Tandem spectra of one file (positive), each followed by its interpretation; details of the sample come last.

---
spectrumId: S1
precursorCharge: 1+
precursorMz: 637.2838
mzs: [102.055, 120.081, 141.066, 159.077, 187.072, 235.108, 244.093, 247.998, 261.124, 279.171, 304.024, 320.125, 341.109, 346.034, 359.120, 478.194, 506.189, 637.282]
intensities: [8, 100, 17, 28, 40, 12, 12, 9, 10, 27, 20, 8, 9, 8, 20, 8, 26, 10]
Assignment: Likely formula C28H40N6O11 ([M+H]+, ion C28H41N6O11+). Class: Polypeptides. Confidence 0.96. Retention time: 3.5 min.
Fragment ions: 102.055 C4H8NO2+; 120.081 C8H10N+; 141.066 C6H9N2O2+; 159.077 C6H11N2O3+; 187.072 C7H11N2O4+; 235.108 C12H15N2O3+; 244.093 C9H14N3O5+; 261.124 C14H17N2O3+; 279.171 C15H23N2O3+; 320.125 C15H18N3O5+; 359.120 C13H19N4O8+; 478.194 C21H28N5O8+ loss of C7H13NO3; 506.189 C22H28N5O9+ loss of C6H13NO2; 637.282 C28H41N6O11+ precursor

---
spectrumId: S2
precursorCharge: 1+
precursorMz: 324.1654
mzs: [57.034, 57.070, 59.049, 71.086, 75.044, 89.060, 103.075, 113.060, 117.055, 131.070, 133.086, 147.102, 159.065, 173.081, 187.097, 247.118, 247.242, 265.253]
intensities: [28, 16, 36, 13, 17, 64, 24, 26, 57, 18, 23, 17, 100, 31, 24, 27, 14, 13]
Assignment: Likely formula C13H22O8 ([M+NH4]+, ion C13H26NO8+). Confidence 0.97. Retention time: 3.5 min.
Fragment ions: 57.034 C3H5O+; 57.070 C4H9+; 59.049 C3H7O+; 71.086 C5H11+; 75.044 C3H7O2+; 89.060 C4H9O2+; 103.075 C5H11O2+; 113.060 C6H9O2+; 117.055 C5H9O3+; 131.070 C6H11O3+ loss of C7H15NO5; 133.086 C6H13O3+ loss of C7H13NO5; 147.102 C7H15O3+ loss of C6H11NO5; 159.065 C7H11O4+ loss of C6H15NO4; 173.081 C8H13O4+ loss of C5H13NO4; 187.097 C9H15O4+ loss of C4H11NO4; 247.118 C11H19O6+ loss of C2H7NO2

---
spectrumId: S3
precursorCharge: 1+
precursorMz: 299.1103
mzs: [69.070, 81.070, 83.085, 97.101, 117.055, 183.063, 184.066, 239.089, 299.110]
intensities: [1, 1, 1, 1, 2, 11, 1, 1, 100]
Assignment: Likely formula C12H20O7 ([M+Na]+, ion C12H20NaO7+). Confidence 0.99. Retention time: 3.6 min.
Fragment ions: 69.070 C5H9+; 81.070 C6H9+; 83.085 C6H11+; 97.101 C7H13+; 117.055 C5H9O3+ loss of C7H11NaO4; 183.063 C7H12NaO4+ loss of C5H8O3; 239.089 C10H16NaO5+ loss of C2H4O2; 299.110 C12H20NaO7+ precursor

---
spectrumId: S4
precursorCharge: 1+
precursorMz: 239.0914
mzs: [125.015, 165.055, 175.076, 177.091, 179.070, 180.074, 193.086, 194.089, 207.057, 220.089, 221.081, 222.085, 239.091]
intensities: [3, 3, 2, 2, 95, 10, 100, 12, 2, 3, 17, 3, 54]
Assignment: Likely formula C12H14O5 ([M+H]+, ion C12H15O5+). Confidence 0.98. Retention time: 3.6 min.
Fragment ions: 179.070 C10H11O3+ loss of C2H4O2; 193.086 C11H13O3+ loss of CH2O2; 221.081 C12H13O4+ loss of H2O; 239.091 C12H15O5+ precursor
Candidates for C12H14O5 [M+H]+, with the chance of each: 3-carboxy-4-methyl-5-propylene-2-furanpropanoic acid, CC=Cc1oc(CCC(=O)O)c(C(=O)O)c1C (0.35); 3,4-dimethyl-5-carboxyethyl-2-furanacrylic acid, Cc1c(C=CC(=O)O)oc(CCC(=O)O)c1C (0.14); CC1=CC(=O)C(CC(=O)O)(CC(=O)O)C(C)=C1 (0.04); CC1=CC=C(C)C(CC(=O)O)(CC(=O)O)C1=O (0.03); not listed (0.44)

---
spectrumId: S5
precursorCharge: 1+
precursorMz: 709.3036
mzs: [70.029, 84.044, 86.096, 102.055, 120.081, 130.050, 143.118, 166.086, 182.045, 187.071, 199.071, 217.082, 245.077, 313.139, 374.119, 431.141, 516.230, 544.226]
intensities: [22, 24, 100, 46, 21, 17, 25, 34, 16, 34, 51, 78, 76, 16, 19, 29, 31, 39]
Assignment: Likely formula C31H44N6O13 ([M+H]+, ion C31H45N6O13+). Class: Polypeptides. Confidence 0.97. Retention time: 3.6 min.
Fragment ions: 70.029 C3H4NO+; 84.044 C4H6NO+; 86.096 C5H12N+; 102.055 C4H8NO2+; 120.081 C8H10N+; 130.050 C5H8NO3+; 143.118 C7H15N2O+; 166.086 C9H12NO2+; 182.045 C8H8NO4+; 187.071 C7H11N2O4+; 199.071 C8H11N2O4+; 217.082 C8H13N2O5+; 245.077 C9H13N2O6+; 431.141 C16H23N4O10+; 516.230 C21H34N5O10+ loss of C10H11NO3; 544.226 C22H34N5O11+ loss of C9H11NO2
Candidates for C31H44N6O13 [M+H]+, with the chance of each: CCC(C)C(NC(=O)CNC(=O)C(CCC(=O)O)NC(=O)C(CCC(=O)O)NC(=O)C(N)CC(=O)O)C(=O)NC(Cc1ccccc1)C(=O)O (in silico) (0.11); CC(C)CC(NC(=O)CNC(=O)C(CCC(=O)O)NC(=O)C(CCC(=O)O)NC(=O)C(N)CC(=O)O)C(=O)NC(Cc1ccccc1)C(=O)O (in silico) (0.06); not listed (0.83)

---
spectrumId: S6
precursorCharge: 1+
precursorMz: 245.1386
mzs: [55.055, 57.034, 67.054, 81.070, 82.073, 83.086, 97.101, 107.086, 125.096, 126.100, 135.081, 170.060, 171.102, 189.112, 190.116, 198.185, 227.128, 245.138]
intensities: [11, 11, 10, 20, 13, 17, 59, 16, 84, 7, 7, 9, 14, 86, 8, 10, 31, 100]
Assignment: Composition C12H21O5+; not identified further. Confidence 1.00. Retention time: 3.7 min.
Fragment ions: 55.055 C4H7+ loss of C8H14O5; 57.034 C3H5O+ loss of C9H16O4; 67.054 C5H7+ loss of C7H14O5; 81.070 C6H9+ loss of C6H12O5; 83.086 C6H11+ loss of C6H10O5; 97.101 C7H13+ loss of C5H8O5; 107.086 C8H11+ loss of C4H10O5; 125.096 C8H13O+ loss of C4H8O4; 135.081 C9H11O+ loss of C3H10O4; 171.102 C9H15O3+ loss of C3H6O2; 189.112 C9H17O4+ loss of C3H4O; 227.128 C12H19O4+ loss of H2O; 245.138 C12H21O5+ precursor

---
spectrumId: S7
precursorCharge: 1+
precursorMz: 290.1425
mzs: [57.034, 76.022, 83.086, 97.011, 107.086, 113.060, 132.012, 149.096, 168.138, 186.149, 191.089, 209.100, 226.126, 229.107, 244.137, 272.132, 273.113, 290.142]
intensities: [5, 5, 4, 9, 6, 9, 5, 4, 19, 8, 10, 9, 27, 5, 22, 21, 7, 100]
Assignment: Likely formula C13H23NO4S ([M+H]+, ion C13H24NO4S+). Class: Carboxylic acids and derivatives. Confidence 0.91. Retention time: 3.7 min.
Fragment ions: 57.034 C3H5O+; 76.022 C2H6NS+; 83.086 C6H11+; 97.011 C5H5S+ loss of C8H19NO4; 107.086 C8H11+ loss of C5H13NO4S; 113.060 C6H9O2+ loss of C7H15NO2S; 132.012 C4H6NO2S+ loss of C9H18O2; 149.096 C10H13O+ loss of C3H11NO3S; 168.138 C10H18NO+ loss of C3H6O3S; 186.149 C10H20NO2+ loss of C3H4O2S; 191.089 C12H15S+ loss of CH9NO4; 209.100 C12H17OS+ loss of CH7NO3; 226.126 C12H20NOS+ loss of CH2O2 + H2O; 244.137 C12H22NO2S+ loss of CH2O2; 272.132 C13H22NO3S+ loss of H2O; 290.142 C13H24NO4S+ precursor
Candidates for C13H23NO4S [M+H]+, with the chance of each: O=C(O)CCCCCCCCC1NC(C(=O)O)CS1 (in silico) (0.18); not listed (0.82)

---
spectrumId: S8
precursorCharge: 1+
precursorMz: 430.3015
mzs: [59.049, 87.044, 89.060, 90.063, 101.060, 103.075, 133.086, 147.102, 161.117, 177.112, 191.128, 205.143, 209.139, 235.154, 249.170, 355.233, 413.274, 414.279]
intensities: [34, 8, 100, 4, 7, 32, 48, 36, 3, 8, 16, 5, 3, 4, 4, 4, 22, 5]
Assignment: Likely formula C19H40O9 ([M+NH4]+, ion C19H44NO9+). Class: Organooxygen compounds. Confidence 0.96. Retention time: 3.7 min.
Fragment ions: 59.049 C3H7O+; 87.044 C4H7O2+; 89.060 C4H9O2+; 101.060 C5H9O2+; 103.075 C5H11O2+; 133.086 C6H13O3+; 147.102 C7H15O3+; 177.112 C8H17O4+; 191.128 C9H19O4+; 205.143 C10H21O4+; 355.233 C16H35O8+ loss of C3H9NO; 413.274 C19H41O9+ loss of NH3

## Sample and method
Organism: Baboon
Mass spectrometer: Q Exactive
Preparation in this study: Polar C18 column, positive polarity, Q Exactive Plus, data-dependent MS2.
Study design: Untargeted LC-MS/MS profiling of baboon blood samples run in positive mode with a pooled QC.
Method: Polar C18, positive polarity, Q Exactive Plus, ddMS2
Material: blood
Project: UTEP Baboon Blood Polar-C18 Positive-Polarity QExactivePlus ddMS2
